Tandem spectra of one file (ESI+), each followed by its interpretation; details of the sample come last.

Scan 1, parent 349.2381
81.0702 <29> = C6H9+
93.0701 <19> = C7H9+
95.0857 <33> = C7H11+
105.0700 <23> = C8H9+
107.0858 <25> = C8H11+
109.1013 <16> = C8H13+
119.0857 <16> = C9H11+
121.1014 <27> = C9H13+
131.0858 <20> = C10H11+
133.1015 <23> = C10H13+
135.1170 <18> = C10H15+
145.1014 <26> = C11H13+
147.1170 <29> = C11H15+
157.1016 <15> = C12H13+
159.1171 <20> = C12H15+
175.1119 <22> = C12H15O+
224.0922 <13>
225.1641 <17>
243.1750 <20> = C17H23O+
267.1743 <13> = C19H23O+
285.1847 <20> = C19H25O2+
289.1799 <43> = C18H25O3+
295.2027 <21>
303.1953 <19> = C19H27O3+
313.2159 <25> = C21H29O2+
331.1900 <31>
331.2271 <38> = C21H31O3+
349.2382 <100> = precursor
What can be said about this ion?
The ion is C21H33O4+. Estimated probability 1.00. RT = 183 s

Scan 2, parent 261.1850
56.9654 <6>
81.0702 <15> = C6H9+
83.0858 <12> = C6H11+
93.0700 <5> = C7H9+
95.0856 <8> = C7H11+
105.0698 <7> = C8H9+
107.0855 <7> = C8H11+
109.1010 <5> = C8H13+
119.0858 <8> = C9H11+
121.1010 <8> = C9H13+
133.1013 <30> = C10H13+
135.1170 <5> = C10H15+
145.1013 <9> = C11H13+
147.1172 <12> = C11H15+
151.1119 <8> = C10H15O+
159.1171 <41> = C12H15+
160.1203 <6>
173.1328 <6> = C13H17+
179.1069 <15> = C11H15O2+
185.1330 <5> = C14H17+
187.1480 <7> = C14H19+
193.1220 <8> = C12H17O2+
205.1227 <7> = C13H17O2+
215.1441 <5> = C15H19O+
215.1798 <100> = C16H23+
216.1833 <21>
243.1748 <13> = C17H23O+
261.1848 <57> = precursor
What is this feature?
The ion is C17H25O2+. Estimated probability 1.00. RT = 195 s

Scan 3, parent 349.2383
67.0546 <21> = C5H7+
81.0701 <24> = C6H9+
93.0700 <16> = C7H9+
95.0857 <20> = C7H11+
97.1013 <13> = C7H13+
107.0856 <19> = C8H11+
109.1013 <48> = C8H13+
119.0857 <18> = C9H11+
121.1013 <29> = C9H13+
125.0962 <17> = C8H13O+
133.1013 <21> = C10H13+
135.1169 <33> = C10H15+
145.1013 <17> = C11H13+
147.1170 <29> = C11H15+
155.1068 <46> = C9H15O2+
159.1170 <19> = C12H15+
161.1326 <16> = C12H17+
171.1172 <14> = C13H15+
173.1175 <100> = C9H17O3+
173.1326 <21> = C13H17+
189.1123 <21> = C9H17O4+
255.2109 <42> = C19H27+
269.1906 <20> = C19H25O+
277.2181 <20> = C18H29O2+
285.1853 <13> = C19H25O2+
295.2010 <20>
301.2158 <19> = C20H29O2+
313.2155 <22> = C21H29O2+
Annotation?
C21H33O4+; most likely C21H32O4 as [M+H]+. No structure assigned. Estimated probability 0.85. RT = 230 s.
Ranked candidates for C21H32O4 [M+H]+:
- Alfadolone, CC12CC(=O)C3C(CCC4CC(O)CCC43C)C1CCC2C(=O)CO, p=20%
- CC12CCC(OC=O)CC1CCC1C2CCC2(C)C(C(=O)O)CCC12, p=3%
- CC12CCC(OCC(=O)O)C=C1CCC1C2CCC2(C)C(O)CCC12, p=3%
- none of these, p=74%

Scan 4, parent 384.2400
81.0703 <15> = C6H9+
93.0700 <11> = C7H9+
95.0857 <17> = C7H11+
107.0857 <49> = C8H11+
109.1015 <14> = C8H13+
115.0392 <9> = C5H7O3+
119.0855 <12> = C9H11+
121.1013 <18> = C9H13+
133.1010 <14> = C10H13+
145.1013 <13> = C11H13+
149.0963 <62> = C10H13O+
155.1068 <14> = C9H15O2+
159.1172 <14> = C12H15+
167.1069 <100> = C10H15O2+
168.1110 <9>
171.1171 <13> = C13H15+
173.1329 <10> = C13H17+
189.1640 <12> = C14H21+
219.1378 <13> = C14H19O2+
257.1903 <20> = C18H25O+
261.1481 <30>
275.2010 <15> = C18H27O2+
285.1852 <14> = C19H25O2+
303.1951 <37> = C19H27O3+
321.2059 <35> = C19H29O4+
331.1909 <10> = C20H27O4+
349.2012 <23> = C20H29O5+
367.2217 <17>
Identity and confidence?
C20H34NO6+; most likely C20H30O6 as [M+NH4]+. No structure assigned. Estimated probability 0.93. RT = 233 s

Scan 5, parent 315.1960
69.0703 <3>
81.0702 <4>
95.0857 <5> = C7H11+
129.0700 <2>
145.1013 <4>
149.0963 <4>
157.1014 <4>
169.1015 <3>
175.1120 <11> = C12H15O+
181.1013 <4>
183.1171 <4>
189.1276 <6> = C13H17O+
195.1171 <28> = C15H15+
196.1205 <5>
209.1329 <6> = C16H17+
211.1482 <2>
213.1277 <8> = C15H17O+
223.1486 <5> = C17H19+
227.1436 <3>
236.1566 <2>
251.1797 <56> = C19H23+
252.1830 <13>
269.1901 <100> = C19H25O+
270.1934 <23>
279.1744 <4>
297.1849 <11> = C20H25O2+
298.1890 <3>
315.1960 <15> = precursor
What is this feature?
The ion is C20H27O3+. Class: Prenol lipids. Estimated probability 1.00. RT = 226 s

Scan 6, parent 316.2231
70.0654 <2>
86.0966 <85> = C5H12N+
87.0998 <4>
123.0441 <5> = C7H7O2+
132.1020 <6> = C6H14NO2+
149.0597 <2>
157.1337 <100> = C8H17N2O+
158.1374 <9>
175.0756 <4>
185.1286 <27> = C9H17N2O2+
186.1323 <3>
What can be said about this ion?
C15H30N3O4+; most likely C15H29N3O4 as [M+H]+. No structure assigned. Estimated probability 1.00. RT = 130 s.
Ranked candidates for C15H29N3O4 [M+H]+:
- Ala-Ile-Ile, CCC(C)C(NC(=O)C(NC(=O)C(C)N)C(C)CC)C(=O)O, p=8%
- Ala-Ile-Leu, CCC(C)C(NC(=O)C(C)N)C(=O)NC(CC(C)C)C(=O)O, p=6%
- Ala-Leu-Ile, CCC(C)C(NC(=O)C(CC(C)C)NC(=O)C(C)N)C(=O)O, p=5%
- Ala-Leu-Leu, CC(C)CC(NC(=O)C(CC(C)C)NC(=O)C(C)N)C(=O)O, p=3%
- none of these, p=78%

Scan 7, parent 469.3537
67.0547 <8>
81.0702 <16>
93.0701 <8>
95.0857 <15> = C7H11+
107.0857 <13> = C8H11+
109.1014 <34> = C8H13+
119.0858 <8> = C9H11+
121.1013 <11> = C9H13+
133.1013 <9> = C10H13+
143.0858 <7>
145.1013 <19> = C11H13+
147.1170 <9> = C11H15+
157.1015 <11> = C12H13+
159.1171 <18> = C12H15+
171.1168 <10> = C13H15+
197.1326 <8>
211.1484 <9> = C16H19+
213.1640 <7> = C16H21+
225.1645 <7> = C17H21+
251.1801 <8>
253.1953 <23> = C19H25+
361.2886 <8>
379.3002 <42> = C27H39O+
380.3035 <15>
397.3111 <74> = C27H41O2+
398.3144 <25>
415.3216 <100> = C27H43O3+
416.3248 <36>
What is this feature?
Level 3: related to the [M+H]+ ion of 5beta-Bufol, CC(CCCC(C)(O)CO)C1CCC2C3C(O)CC4CC(O)CCC4(C)C3CC(O)C12C, with +O (+15.9949 Da). So [M+H]+ of C27H48O6. The formula is firmer than the structure. RT = 232 s

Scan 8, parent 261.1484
55.0548 <6> = C4H7+
71.0495 <6> = C4H7O+
99.0442 <46> = C5H7O2+
101.0599 <20> = C5H9O2+
119.0857 <11> = C9H11+
129.0547 <7> = C6H9O3+
133.1013 <22> = C10H13+
135.0806 <12> = C9H11O+
147.0806 <22> = C10H11O+
148.0886 <6>
155.0857 <5> = C12H11+
159.0808 <14> = C11H11O+
161.0963 <12> = C11H13O+
163.0756 <11> = C10H11O2+
173.0964 <11> = C12H13O+
173.1327 <12> = C13H17+
183.1170 <15> = C14H15+
187.1119 <9> = C13H15O+
197.1326 <12> = C15H17+
199.1120 <30> = C14H15O+
200.1156 <6>
201.1275 <19> = C14H17O+
215.1435 <44> = C15H19O+
216.1468 <8>
225.1277 <18> = C16H17O+
243.1382 <100> = C16H19O2+
244.1416 <21>
261.1486 <90> = precursor
Best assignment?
The ion is C16H21O3+. Estimated probability 1.00. RT = 221 s

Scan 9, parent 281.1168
69.0708 <2>
95.0855 <3>
105.0697 <5> = C8H9+
107.0493 <9> = C7H7O+
121.0649 <2>
133.0650 <100> = C9H9O+
134.0683 <10>
149.0600 <10> = C9H9O2+
235.1104 <2>
243.1322 <3>
245.0962 <7> = C18H13O+
252.1373 <3>
261.1409 <2>
263.1067 <21> = C18H15O2+
263.1633 <4>
264.1098 <5>
270.1480 <3>
281.1144 <27> = precursor
Identity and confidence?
The ion is C18H17O3+. Class: Furanoid lignans. Estimated probability 0.98. RT = 184 s.
Ranked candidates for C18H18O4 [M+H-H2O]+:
- Enterolactone, O=C1OCC(Cc2cccc(O)c2)C1Cc1cccc(O)c1, p=30%
- none of these, p=70%

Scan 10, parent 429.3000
67.0546 <27> = C5H7+
69.0703 <43> = C5H9+
81.0701 <72> = C6H9+
88.0760 <34>
93.0701 <44> = C7H9+
95.0856 <86> = C7H11+
97.1012 <34> = C7H13+
107.0856 <56> = C8H11+
109.1014 <94> = C8H13+
119.0855 <36> = C9H11+
121.1012 <44> = C9H13+
131.0856 <26> = C10H11+
133.1014 <42> = C10H13+
135.1174 <25> = C10H15+
143.0860 <26> = C11H11+
145.1014 <50> = C11H13+
147.1173 <34> = C11H15+
157.1014 <45> = C12H13+
159.1172 <53> = C12H15+
169.1014 <28> = C13H13+
171.1165 <34> = C13H15+
185.1329 <53> = C14H17+
211.1485 <36> = C16H19+
213.1644 <26> = C16H21+
285.1859 <25> = C19H25O2+
393.2793 <54> = C27H37O2+
411.2892 <100> = C27H39O3+
412.2929 <39>
What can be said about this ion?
The ion is C27H41O4+. Estimated probability 1.00. RT = 229 s

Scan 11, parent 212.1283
55.0548 <7> = C4H7+
69.0704 <4>
81.0701 <4>
83.0858 <7> = C6H11+
91.0544 <2>
93.0700 <5> = C7H9+
95.0859 <3>
97.0648 <3>
97.1013 <8> = C7H13+
98.0602 <6> = C5H8NO+
107.0857 <4> = C8H11+
110.0601 <3>
121.1012 <4>
124.1123 <11> = C8H14N+
126.0914 <11> = C7H12NO+
135.1165 <3>
138.1279 <15> = C9H16N+
149.0603 <2>
149.0963 <7> = C10H13O+
152.1071 <11> = C9H14NO+
166.1229 <20> = C10H16NO+
167.1069 <9> = C10H15O2+
167.1266 <3>
194.1178 <100> = C11H16NO2+
195.0649 <2>
195.1210 <12>
212.1284 <21> = precursor
Best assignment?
C11H18NO3+; most likely C11H17NO3 as [M+H]+. No structure assigned. Estimated probability 0.84. RT = 154 s

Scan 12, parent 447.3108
69.0702 <23> = C5H9+
81.0702 <45> = C6H9+
93.0700 <27> = C7H9+
95.0856 <56> = C7H11+
99.0807 <19>
105.0700 <28> = C8H9+
107.0857 <41> = C8H11+
109.1012 <67> = C8H13+
119.0858 <21> = C9H11+
121.1014 <36> = C9H13+
133.1012 <28> = C10H13+
135.1173 <25> = C10H15+
145.1014 <32> = C11H13+
147.1167 <35> = C11H15+
157.1012 <33> = C12H13+
159.1171 <36> = C12H15+
160.0971 <24>
171.1170 <21> = C13H15+
173.1330 <23> = C13H17+
197.1332 <21>
199.1489 <18> = C15H19+
211.1488 <21>
253.1951 <25>
393.2800 <28> = C27H37O2+
411.2912 <100> = C27H39O3+
412.2946 <31>
429.3029 <92> = C27H41O4+
430.3080 <29>
What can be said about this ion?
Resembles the [M+H-H2O]+ spectrum of cholic acid (CC(CCC(=O)O)C1CCC2C3C(O)CC4CC(O)CCC4(C)C3CC(O)C12C, m/z 391.2843); the precursor differs by +C3H4O. That gives C27H43O5+. The formula is firmer than the structure. RT = 205 s

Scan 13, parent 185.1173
55.0184 <5> = C3H3O+
55.0547 <6> = C4H7+
69.0703 <100> = C5H9+
70.0736 <6>
71.0495 <3>
81.0701 <3>
83.0493 <4>
84.9598 <26>
93.0699 <7> = C7H9+
95.0856 <6> = C7H11+
97.0649 <27> = C6H9O+
97.1012 <15> = C7H13+
102.9703 <5>
107.0855 <4> = C8H11+
115.0390 <6> = C5H7O3+
115.0754 <5> = C6H11O2+
117.9798 <6>
121.1012 <12> = C9H13+
125.0961 <12> = C8H13O+
125.9862 <3>
126.0913 <4>
133.0495 <5>
139.1118 <45> = C9H15O+
140.1152 <6>
143.9969 <8>
161.9700 <3>
167.1068 <12> = C10H15O2+
185.1166 <5> = precursor
Annotation?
The ion is C10H17O3+. Estimated probability 1.00. RT = 142 s

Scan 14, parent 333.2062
81.0702 <13> = C6H9+
93.0701 <10> = C7H9+
95.0857 <17> = C7H11+
105.0701 <10> = C8H9+
107.0857 <29> = C8H11+
109.1013 <17> = C8H13+
119.0857 <13> = C9H11+
121.1013 <15> = C9H13+
133.1013 <17> = C10H13+
135.1170 <13> = C10H15+
145.1014 <12> = C11H13+
147.1171 <16> = C11H15+
149.1328 <21> = C11H17+
153.0913 <12> = C9H13O2+
159.1172 <14> = C12H15+
173.1328 <10> = C13H17+
193.1226 <10> = C12H17O2+
241.1954 <34> = C18H25+
251.1797 <27> = C19H23+
252.1830 <8>
269.1901 <100> = C19H25O+
270.1934 <25>
287.2004 <73> = C19H27O2+
288.2038 <17>
297.1849 <18> = C20H25O2+
315.1959 <50> = C20H27O3+
316.1992 <15>
333.2063 <34> = precursor
Which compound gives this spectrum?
C20H29O4+; most likely C20H28O4 as [M+H]+. No structure assigned. Estimated probability 0.90. RT = 228 s.
Ranked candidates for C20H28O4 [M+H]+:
- pinusolidic acid, C=C1CCC2C(C)(C(=O)O)CCCC2(C)C1CCC1=CCOC1=O, p=26%
- CC1CCC2C3(C)CCCC2(OC3=O)C1(C)CCC1=CC(=O)OC1, p=7%
- none of these, p=67%

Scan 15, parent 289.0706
69.0704 <4>
81.0702 <6>
93.0700 <5>
95.0857 <5>
107.0855 <4>
109.1009 <4>
119.0859 <4>
121.0650 <4>
135.0444 <4> = C8H7O2+
145.0286 <5> = C9H5O2+
153.0185 <65> = C7H5O4+
154.0218 <4>
159.1170 <3>
161.0599 <10> = C10H9O2+
163.0392 <79> = C9H7O3+
164.0427 <8>
171.0290 <5> = C7H7O5+
173.1325 <3>
179.0341 <8> = C9H7O4+
187.0391 <3> = C11H7O3+
219.1390 <4>
237.1490 <5>
243.1754 <4>
247.0916 <5>
253.1956 <4>
265.1027 <10>
271.2061 <5>
289.0706 <100> = precursor
Identity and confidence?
C15H12O6, [M+H]+: Eriodictyol or an isomer (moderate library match). O=C1CC(c2ccc(O)c(O)c2)Oc2cc(O)cc(O)c21 Could also be 3-(3,4-Dihydroxyphenyl)-1-(2,4,6-trihydroxyphenyl)prop-2-en-1-one (O=C(C=Cc1ccc(O)c(O)c1)c1c(O)cc(O)cc1O). Class: Phenylpropanoids and polyketides > Flavonoids. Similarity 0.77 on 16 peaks. RT = 191 s

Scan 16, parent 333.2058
81.0701 <24> = C6H9+
93.0700 <16> = C7H9+
95.0856 <21> = C7H11+
105.0700 <22> = C8H9+
107.0856 <19> = C8H11+
109.1013 <14> = C8H13+
119.0857 <15> = C9H11+
121.1013 <19> = C9H13+
131.0856 <16> = C10H11+
133.1012 <21> = C10H13+
145.1014 <23> = C11H13+
147.0807 <18> = C10H11O+
147.1169 <24> = C11H15+
157.1013 <18> = C12H13+
159.1171 <21> = C12H15+
171.1169 <13> = C13H15+
175.1119 <13> = C12H15O+
211.1485 <12> = C16H19+
251.1801 <27> = C19H23+
255.2113 <21> = C19H27+
269.1900 <63> = C19H25O+
270.1935 <13>
287.2000 <35> = C19H27O2+
297.1845 <23> = C20H25O2+
297.2211 <13>
315.1956 <73> = C20H27O3+
316.1996 <21>
333.2056 <100> = precursor
Identity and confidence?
The ion is C20H29O4+. Estimated probability 1.00. RT = 201 s

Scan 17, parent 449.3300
81.0701 <84> = C6H9+
93.0702 <53> = C7H9+
95.0857 <90> = C7H11+
101.0599 <47> = C5H9O2+
105.0701 <37> = C8H9+
107.0856 <95> = C8H11+
109.1014 <100> = C8H13+
119.0858 <46> = C9H11+
121.1013 <82> = C9H13+
123.1169 <34> = C9H15+
133.1015 <46> = C10H13+
135.0807 <39> = C9H11O+
145.1011 <43> = C11H13+
147.1172 <46> = C11H15+
153.0913 <97> = C9H13O2+
157.1014 <37> = C12H13+
159.1172 <56> = C12H15+
165.1286 <34> = C11H17O+
171.1167 <42> = C13H15+
185.1324 <58> = C14H17+
199.1483 <71> = C15H19+
299.2023 <33>
353.2486 <42> = C24H33O2+
395.2511 <50>
395.3038 <51>
413.2598 <74>
413.3076 <40> = C27H41O3+
431.2687 <36>
Best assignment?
The ion is C27H45O5+. Class: Steroids and steroid derivatives. Estimated probability 0.99. RT = 227 s

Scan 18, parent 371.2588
81.0702 <11>
95.0857 <22> = C7H11+
101.0599 <7>
107.0858 <15> = C8H11+
109.1014 <9> = C8H13+
119.0857 <8> = C9H11+
121.1013 <12> = C9H13+
133.1012 <9> = C10H13+
145.1016 <13> = C11H13+
147.1170 <10> = C11H15+
157.1015 <14> = C12H13+
159.1172 <20> = C12H15+
171.1173 <7> = C13H15+
173.1327 <7> = C13H17+
183.1170 <7> = C14H15+
185.1327 <8> = C14H17+
197.1327 <8> = C15H17+
211.1485 <9> = C16H19+
229.1955 <8>
253.1945 <8> = C19H25+
259.1695 <8> = C17H23O2+
271.2054 <7>
275.2008 <24>
276.2044 <7>
335.2386 <9> = C24H31O+
353.2482 <40> = C24H33O2+
354.2514 <12>
371.2588 <100> = precursor
Identity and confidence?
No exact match. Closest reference: 3a,4b,7a-trihydroxy-5b-cholanoic acid, CC(CCC(=O)O)C1CCC2C3C(O)CC4C(O)C(O)CCC4(C)C3CCC12C ([M+H-2H2O]+ 373.2737), shifted by -2.0157 (-H2). Ion formula C24H35O3+. The formula is firmer than the structure. RT = 230 s

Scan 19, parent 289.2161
69.0703 <13> = C5H9+
81.0701 <21> = C6H9+
93.0700 <40> = C7H9+
95.0856 <26> = C7H11+
105.0700 <35> = C8H9+
107.0856 <14> = C8H11+
109.1013 <17> = C8H13+
111.1170 <30> = C8H15+
119.0856 <25> = C9H11+
121.1013 <14> = C9H13+
131.0857 <18> = C10H11+
133.1014 <18> = C10H13+
135.1169 <13> = C10H15+
145.1015 <20> = C11H13+
147.1170 <52> = C11H15+
149.1326 <17> = C11H17+
159.1172 <19> = C12H15+
189.1276 <100> = C13H17O+
190.1309 <15>
201.1275 <59> = C14H17O+
207.1382 <61> = C13H19O2+
213.1642 <16> = C16H21+
219.1383 <30> = C14H19O2+
224.2014 <14>
229.1953 <30> = C17H25+
253.1946 <24> = C19H25+
271.2059 <40> = C19H27O+
289.2154 <49> = precursor
Which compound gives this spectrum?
The ion is C19H29O2+. Estimated probability 1.00. RT = 198 s

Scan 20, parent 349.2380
81.0702 <14> = C6H9+
93.0700 <9> = C7H9+
95.0856 <17> = C7H11+
105.0700 <8> = C8H9+
107.0856 <14> = C8H11+
109.1013 <8> = C8H13+
119.0856 <8> = C9H11+
121.1012 <11> = C9H13+
131.0858 <8> = C10H11+
133.1014 <12> = C10H13+
135.1170 <12> = C10H15+
145.1014 <11> = C11H13+
147.1169 <16> = C11H15+
157.1015 <8> = C12H13+
159.1170 <10> = C12H15+
171.1170 <9> = C13H15+
231.1384 <8> = C15H19O2+
243.1742 <8> = C17H23O+
253.1956 <9> = C19H25+
267.2105 <14> = C20H27+
289.1795 <13> = C18H25O3+
295.0963 <15>
295.2036 <11>
313.2154 <42> = C21H29O2+
314.2183 <12>
331.1892 <8>
331.2271 <12> = C21H31O3+
349.2379 <100> = precursor
What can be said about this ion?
The ion is C21H33O4+. Estimated probability 1.00. RT = 172 s

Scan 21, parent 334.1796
56.0500 <5> = C3H6N+
70.0654 <3> = C4H8N+
72.0811 <3>
82.0654 <5>
86.0966 <11> = C5H12N+
104.0529 <16> = C4H10NS+
123.0441 <4>
127.0867 <100> = C6H11N2O+
128.0903 <6>
132.1019 <5> = C6H14NO2+
175.0901 <54> = C7H15N2OS+
176.0935 <5>
203.0850 <19>
263.1422 <5> = C11H23N2O3S+
Which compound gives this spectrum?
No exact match. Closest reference: Met-Leu, CSCCC(N)C(=O)NC(CC(C)C)C(=O)O ([M+H]+ 263.1424), shifted by +71.0371 (+C3H5NO). So [M+H]+ of C14H27N3O4S. The scaffold is a hypothesis. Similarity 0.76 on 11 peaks. RT = 120 s

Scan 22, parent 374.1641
70.0654 <2>
86.0967 <4>
95.0855 <2>
107.0856 <2>
127.0752 <3>
137.0599 <5> = C8H9O2+
145.0653 <3>
162.0678 <2>
186.1038 <2>
199.1116 <3>
213.0581 <4> = C10H13O3S+
213.1277 <7> = C15H17O+
223.1126 <2>
241.1227 <34> = C16H17O2+
242.1256 <6>
253.0531 <2>
259.1330 <44> = C16H19O3+
260.1366 <11>
277.1435 <7> = C16H21O4+
293.1198 <6> = C16H21O3S+
321.1158 <28> = C17H21O4S+
322.1190 <6>
339.1267 <100> = C17H23O5S+
340.1299 <21>
357.1367 <11> = C17H25O6S+
358.1404 <3>
374.1630 <13> = precursor
What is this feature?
C17H28NO6S+; most likely C17H24O6S as [M+NH4]+. No structure assigned. Estimated probability 0.97. RT = 176 s

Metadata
Sample origin: Rattus norvegicus
MS platform: Q Exactive
This injection: material: feces
Dataset: ONR RatStudy
Tags: Sleep Deprivation
Accession: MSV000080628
